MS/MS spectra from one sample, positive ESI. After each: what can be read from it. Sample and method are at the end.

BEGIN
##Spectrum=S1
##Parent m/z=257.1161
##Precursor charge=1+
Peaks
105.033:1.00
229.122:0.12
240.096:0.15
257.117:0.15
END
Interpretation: Fragments: 229.122 C15H17O2+, 105.033 C7H5O+. The ion is C16H17O3+. Retention time: 9.7 min.

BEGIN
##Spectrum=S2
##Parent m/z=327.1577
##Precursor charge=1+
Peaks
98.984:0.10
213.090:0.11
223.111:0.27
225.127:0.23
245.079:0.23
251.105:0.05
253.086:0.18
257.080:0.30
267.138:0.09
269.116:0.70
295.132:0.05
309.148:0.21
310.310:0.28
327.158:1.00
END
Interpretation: The ion is C20H23O4+. Retention time: 9.7 min.

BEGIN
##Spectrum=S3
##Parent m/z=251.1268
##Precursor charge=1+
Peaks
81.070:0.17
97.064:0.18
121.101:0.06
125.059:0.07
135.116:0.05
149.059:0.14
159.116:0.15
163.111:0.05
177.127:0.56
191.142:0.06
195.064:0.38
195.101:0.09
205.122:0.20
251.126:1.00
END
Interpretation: C14H19O4+; most likely C14H18O4 as [M+H]+. No structure assigned. Retention time: 9.7 min.
Structure candidates for C14H18O4 [M+H]+, most likely first: 8% CC1=C(C)C2(C)OC1(C)C1(C)C(=O)OC(=O)C21C; 5% 3,6-ditert-butylfuro[3,2-b]furan-2,5-dione, CC(C)(C)C1=C2OC(=O)C(C(C)(C)C)=C2OC1=O; 3% C=CC1(C)COC(=O)C12OC(C(C)CC)=CC2=O; 84% none of these

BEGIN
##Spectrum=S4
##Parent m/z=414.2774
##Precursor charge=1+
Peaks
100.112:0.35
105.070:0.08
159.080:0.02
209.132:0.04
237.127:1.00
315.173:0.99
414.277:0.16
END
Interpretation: C29H36NO+; most likely C29H35NO as [M+H]+. No structure assigned. Class: Benzene and substituted derivatives. Retention time: 9.7 min.

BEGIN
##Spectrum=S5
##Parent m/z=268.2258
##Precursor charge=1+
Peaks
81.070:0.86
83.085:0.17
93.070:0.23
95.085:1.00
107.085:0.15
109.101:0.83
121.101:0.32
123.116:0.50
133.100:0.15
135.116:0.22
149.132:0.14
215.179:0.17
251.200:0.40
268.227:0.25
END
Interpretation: The ion is C16H30NO2+. Retention time: 9.7 min.

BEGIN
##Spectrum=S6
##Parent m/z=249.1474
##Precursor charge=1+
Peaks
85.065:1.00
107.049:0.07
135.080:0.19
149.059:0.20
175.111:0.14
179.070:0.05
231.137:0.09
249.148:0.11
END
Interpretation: The ion is C15H21O3+. Retention time: 9.7 min.

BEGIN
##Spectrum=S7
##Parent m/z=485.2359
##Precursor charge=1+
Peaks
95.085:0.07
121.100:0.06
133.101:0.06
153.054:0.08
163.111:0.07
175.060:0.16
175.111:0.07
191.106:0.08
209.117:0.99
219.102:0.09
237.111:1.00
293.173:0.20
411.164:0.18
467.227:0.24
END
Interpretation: Peaks explained: 467.227 C24H35O9+, 411.164 C20H27O9+, 293.173 C17H25O4+, 237.111 C13H17O4+, 209.117 C12H17O3+, 175.060 C7H11O5+. Best ion formula, uncertain: C24H37O10+. Retention time: 9.7 min.

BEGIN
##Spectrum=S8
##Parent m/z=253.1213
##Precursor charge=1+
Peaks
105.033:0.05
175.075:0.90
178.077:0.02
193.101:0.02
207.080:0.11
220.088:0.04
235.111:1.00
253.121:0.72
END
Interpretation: C17H17O2+; most likely C17H16O2 as [M+H]+. No structure assigned. Retention time: 9.8 min.

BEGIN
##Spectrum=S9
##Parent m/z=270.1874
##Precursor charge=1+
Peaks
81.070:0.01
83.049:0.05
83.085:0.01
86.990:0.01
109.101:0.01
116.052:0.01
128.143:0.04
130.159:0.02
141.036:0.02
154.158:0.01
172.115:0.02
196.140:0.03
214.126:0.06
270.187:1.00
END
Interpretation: C15H28NOS+ fits the precursor and fragments; [M+H]+ of C15H27NOS. Structure not assigned. Retention time: 9.8 min.

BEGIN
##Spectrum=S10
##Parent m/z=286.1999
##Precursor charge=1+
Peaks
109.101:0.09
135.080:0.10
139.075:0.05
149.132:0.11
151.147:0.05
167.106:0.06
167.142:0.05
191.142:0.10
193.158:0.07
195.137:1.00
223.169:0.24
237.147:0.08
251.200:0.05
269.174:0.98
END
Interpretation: Assigned ions: 269.174 C15H25O4+, 223.169 C14H23O2+, 195.137 C12H19O2+. The ion is C15H28NO4+. Retention time: 9.8 min.

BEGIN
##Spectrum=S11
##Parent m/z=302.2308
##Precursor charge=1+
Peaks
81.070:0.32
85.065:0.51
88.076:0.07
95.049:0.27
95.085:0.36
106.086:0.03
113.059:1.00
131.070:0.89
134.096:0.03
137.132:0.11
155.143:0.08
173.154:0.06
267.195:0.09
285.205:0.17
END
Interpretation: The ion is C16H32NO4+. Retention time: 9.9 min.

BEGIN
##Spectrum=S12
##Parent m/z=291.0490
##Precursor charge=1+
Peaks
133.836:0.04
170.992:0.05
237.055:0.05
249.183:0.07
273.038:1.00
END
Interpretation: Best ion formula, uncertain: C14H11O7+. Retention time: 9.9 min.

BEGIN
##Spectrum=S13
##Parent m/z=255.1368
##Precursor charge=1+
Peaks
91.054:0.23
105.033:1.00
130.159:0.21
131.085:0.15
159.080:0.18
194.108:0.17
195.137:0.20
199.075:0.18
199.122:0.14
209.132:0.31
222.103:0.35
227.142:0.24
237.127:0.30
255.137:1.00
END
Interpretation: The ion is C17H19O2+. Retention time: 9.9 min.

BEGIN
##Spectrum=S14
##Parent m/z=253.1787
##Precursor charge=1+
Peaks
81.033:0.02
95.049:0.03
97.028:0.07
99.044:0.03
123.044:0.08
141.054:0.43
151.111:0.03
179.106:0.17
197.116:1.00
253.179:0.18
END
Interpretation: C15H25O3+; most likely C15H24O3 as [M+H]+. No structure assigned. Retention time: 9.9 min.
Structure candidates for C15H24O3 [M+H]+, most likely first: 9% 5,7-ditert-butyl-8-oxabicyclo[3.2.1]octane-3,6-dione, CC(C)(C)C1C(=O)C2(C(C)(C)C)CC(=O)CC1O2; 4% CC(C)(C)CC(=O)C=CC=CC(=O)OC(C)(C)C (in silico); 87% none of these

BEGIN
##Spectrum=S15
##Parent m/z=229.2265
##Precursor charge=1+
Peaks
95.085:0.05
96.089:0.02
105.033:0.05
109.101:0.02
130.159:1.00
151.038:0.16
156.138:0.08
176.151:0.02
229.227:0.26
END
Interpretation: C13H29N2O+; most likely C13H28N2O as [M+H]+. No structure assigned. Retention time: 9.9 min.
Structure candidates for C13H28N2O [M+H]+, most likely first: 22% 1,1,3-tributylurea, CCCCNC(=O)N(CCCC)CCCC; 78% none of these

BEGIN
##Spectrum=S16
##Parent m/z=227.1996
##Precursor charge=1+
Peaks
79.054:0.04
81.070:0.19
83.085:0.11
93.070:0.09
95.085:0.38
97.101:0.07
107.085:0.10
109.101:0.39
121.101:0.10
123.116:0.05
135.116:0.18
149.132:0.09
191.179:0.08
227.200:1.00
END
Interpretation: C14H27O2+; most likely C14H26O2 as [M+H]+. No structure assigned. Retention time: 9.9 min.
Structure candidates for C14H26O2 [M+H]+, most likely first: 26% 14-hydroxytetradec-9-en-2-one, CC(=O)CCCCCCC=CCCCCO; 74% none of these

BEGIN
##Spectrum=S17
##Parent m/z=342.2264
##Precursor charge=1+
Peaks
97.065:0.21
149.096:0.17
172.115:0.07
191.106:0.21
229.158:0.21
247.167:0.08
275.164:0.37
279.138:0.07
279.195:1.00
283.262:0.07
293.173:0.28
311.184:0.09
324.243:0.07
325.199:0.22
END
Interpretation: The ion is C18H32NO5+. Retention time: 10.0 min.

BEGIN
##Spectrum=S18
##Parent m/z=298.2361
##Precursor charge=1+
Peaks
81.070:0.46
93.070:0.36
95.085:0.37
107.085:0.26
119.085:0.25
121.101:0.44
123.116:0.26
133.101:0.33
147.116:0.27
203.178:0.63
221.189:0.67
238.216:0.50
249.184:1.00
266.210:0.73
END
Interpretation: The ion is C17H32NO3+. Retention time: 10.0 min.

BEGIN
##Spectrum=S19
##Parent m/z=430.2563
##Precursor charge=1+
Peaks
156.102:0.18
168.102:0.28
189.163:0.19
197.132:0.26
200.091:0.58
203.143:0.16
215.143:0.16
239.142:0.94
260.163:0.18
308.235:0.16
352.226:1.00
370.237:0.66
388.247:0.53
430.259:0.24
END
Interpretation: The ion is C25H36NO5+. Retention time: 10.0 min.

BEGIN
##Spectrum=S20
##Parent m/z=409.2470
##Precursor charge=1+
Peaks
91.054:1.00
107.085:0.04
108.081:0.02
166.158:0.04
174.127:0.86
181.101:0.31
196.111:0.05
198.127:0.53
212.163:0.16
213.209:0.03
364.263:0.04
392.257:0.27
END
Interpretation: The ion is C25H33N2O3+. Retention time: 10.1 min.

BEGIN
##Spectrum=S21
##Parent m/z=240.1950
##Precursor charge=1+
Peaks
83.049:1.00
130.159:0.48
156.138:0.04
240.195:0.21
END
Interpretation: The ion is C14H26NO2+. Retention time: 10.1 min.
Structure candidates for C14H25NO2 [M+H]+, most likely first: 43% [5-[(octylamino)methyl]furan-2-yl]methanol, CCCCCCCCNCc1ccc(CO)o1; 10% [5-[(dibutylamino)methyl]furan-2-yl]methanol, CCCCN(CCCC)Cc1ccc(CO)o1; 47% none of these

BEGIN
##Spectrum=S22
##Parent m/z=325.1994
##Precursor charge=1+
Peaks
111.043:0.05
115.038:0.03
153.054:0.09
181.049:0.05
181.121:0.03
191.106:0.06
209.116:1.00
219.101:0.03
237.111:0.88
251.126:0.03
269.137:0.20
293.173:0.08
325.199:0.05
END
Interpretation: Best ion formula, uncertain: C18H29O5+. Retention time: 10.1 min.

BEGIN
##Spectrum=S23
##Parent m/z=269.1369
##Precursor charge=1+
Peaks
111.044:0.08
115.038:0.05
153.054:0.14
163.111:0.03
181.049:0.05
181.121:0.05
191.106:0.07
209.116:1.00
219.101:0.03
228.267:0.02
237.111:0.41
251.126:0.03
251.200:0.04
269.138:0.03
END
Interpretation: Fragments: 237.111 C13H17O4+, 209.116 C12H17O3+, 153.054 C8H9O3+, 111.044 C6H7O2+. The ion is C14H21O5+. Retention time: 10.1 min.

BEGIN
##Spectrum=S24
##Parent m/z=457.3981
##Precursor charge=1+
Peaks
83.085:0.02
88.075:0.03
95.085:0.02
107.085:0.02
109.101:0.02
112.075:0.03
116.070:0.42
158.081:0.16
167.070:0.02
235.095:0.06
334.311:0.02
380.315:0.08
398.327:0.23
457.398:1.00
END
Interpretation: The ion is C26H53N2O4+. Retention time: 10.2 min.

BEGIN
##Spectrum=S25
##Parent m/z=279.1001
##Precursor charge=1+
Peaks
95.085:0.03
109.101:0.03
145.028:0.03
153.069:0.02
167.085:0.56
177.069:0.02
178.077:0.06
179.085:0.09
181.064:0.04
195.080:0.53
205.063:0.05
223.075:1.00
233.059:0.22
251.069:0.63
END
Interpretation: The ion is C18H15O3+. Retention time: 10.2 min.

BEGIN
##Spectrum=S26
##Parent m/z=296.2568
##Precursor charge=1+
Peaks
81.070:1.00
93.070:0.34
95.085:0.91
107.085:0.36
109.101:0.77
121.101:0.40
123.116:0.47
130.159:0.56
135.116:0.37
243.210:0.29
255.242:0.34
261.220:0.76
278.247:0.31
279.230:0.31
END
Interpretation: The ion is C18H34NO2+. Retention time: 10.2 min.

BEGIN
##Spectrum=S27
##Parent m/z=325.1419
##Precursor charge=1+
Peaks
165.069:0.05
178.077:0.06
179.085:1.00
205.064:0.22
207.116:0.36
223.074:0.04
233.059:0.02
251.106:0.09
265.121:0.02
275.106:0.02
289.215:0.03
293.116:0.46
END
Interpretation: The ion is C20H21O4+. Retention time: 10.3 min.

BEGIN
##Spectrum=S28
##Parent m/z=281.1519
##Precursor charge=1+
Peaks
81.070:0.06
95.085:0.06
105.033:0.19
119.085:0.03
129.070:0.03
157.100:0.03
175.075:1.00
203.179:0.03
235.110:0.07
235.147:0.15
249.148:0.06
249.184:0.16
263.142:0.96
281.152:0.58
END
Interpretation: C19H21O2+; most likely C19H20O2 as [M+H]+. No structure assigned. Retention time: 10.3 min.

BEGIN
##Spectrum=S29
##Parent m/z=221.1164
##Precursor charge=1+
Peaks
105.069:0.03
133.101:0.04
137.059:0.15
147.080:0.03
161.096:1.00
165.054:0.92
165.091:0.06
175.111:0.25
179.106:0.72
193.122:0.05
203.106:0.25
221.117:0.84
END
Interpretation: The ion is C13H17O3+. Retention time: 10.3 min.

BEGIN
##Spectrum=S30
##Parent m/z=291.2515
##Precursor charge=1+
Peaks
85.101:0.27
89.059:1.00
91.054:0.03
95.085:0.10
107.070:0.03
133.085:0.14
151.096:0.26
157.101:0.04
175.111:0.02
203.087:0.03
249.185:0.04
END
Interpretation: C16H35O4+; most likely C16H34O4 as [M+H]+. No structure assigned. Retention time: 10.3 min.
Structure candidates for C16H34O4 [M+H]+, most likely first: 30% 2-[2-(2-decoxyethoxy)ethoxy]ethanol, CCCCCCCCCCOCCOCCOCCO; 16% 2-[2-[2-(8-methylnonoxy)ethoxy]ethoxy]ethanol, CC(C)CCCCCCCOCCOCCOCCO; 6% 2-[2-[2-(7-methylnonoxy)ethoxy]ethoxy]ethanol, CCC(C)CCCCCCOCCOCCOCCO; 6% 2-[2-[2-(3-methylnonoxy)ethoxy]ethoxy]ethanol, CCCCCCC(C)CCOCCOCCOCCO; 42% none of these

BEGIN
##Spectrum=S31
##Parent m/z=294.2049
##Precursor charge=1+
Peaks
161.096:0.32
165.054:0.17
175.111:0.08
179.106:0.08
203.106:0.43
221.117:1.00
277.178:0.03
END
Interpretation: Assigned ions: 221.117 C13H17O3+, 165.054 C9H9O3+, 161.096 C11H13O+. The ion is C17H28NO3+. Class: Benzene and substituted derivatives. Retention time: 10.4 min.

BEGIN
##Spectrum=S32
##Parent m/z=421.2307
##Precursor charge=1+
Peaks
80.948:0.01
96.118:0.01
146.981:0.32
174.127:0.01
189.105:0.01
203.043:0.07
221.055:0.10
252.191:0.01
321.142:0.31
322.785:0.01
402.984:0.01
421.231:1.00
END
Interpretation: C18H39NaO7P+; most likely C18H39O7P as [M+Na]+. No structure assigned. Class: Organic phosphoric acids and derivatives. Retention time: 10.4 min.
Structure candidates for C18H39O7P [M+Na]+, most likely first: 17% Tri(butoxyethyl)phosphate, CCCCOCCOP(=O)(OCCOCCCC)OCCOCCCC; 83% none of these

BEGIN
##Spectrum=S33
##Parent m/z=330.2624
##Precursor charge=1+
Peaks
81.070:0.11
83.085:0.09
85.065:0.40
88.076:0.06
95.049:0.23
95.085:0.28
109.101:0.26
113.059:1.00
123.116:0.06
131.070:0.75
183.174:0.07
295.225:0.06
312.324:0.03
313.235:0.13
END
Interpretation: Fragments: 131.070 C6H11O3+, 113.059 C6H9O2+. The ion is C18H36NO4+. Retention time: 10.4 min.

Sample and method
Source given for the study: environmental samples
MS platform: Q Exactive
Setting: Amazon rain-forest soil
Material: soil dissolved organic matter
Extract: solid phase extraction (PPL), methanol
Method: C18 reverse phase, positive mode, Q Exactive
Title: Soil DOM
Keywords: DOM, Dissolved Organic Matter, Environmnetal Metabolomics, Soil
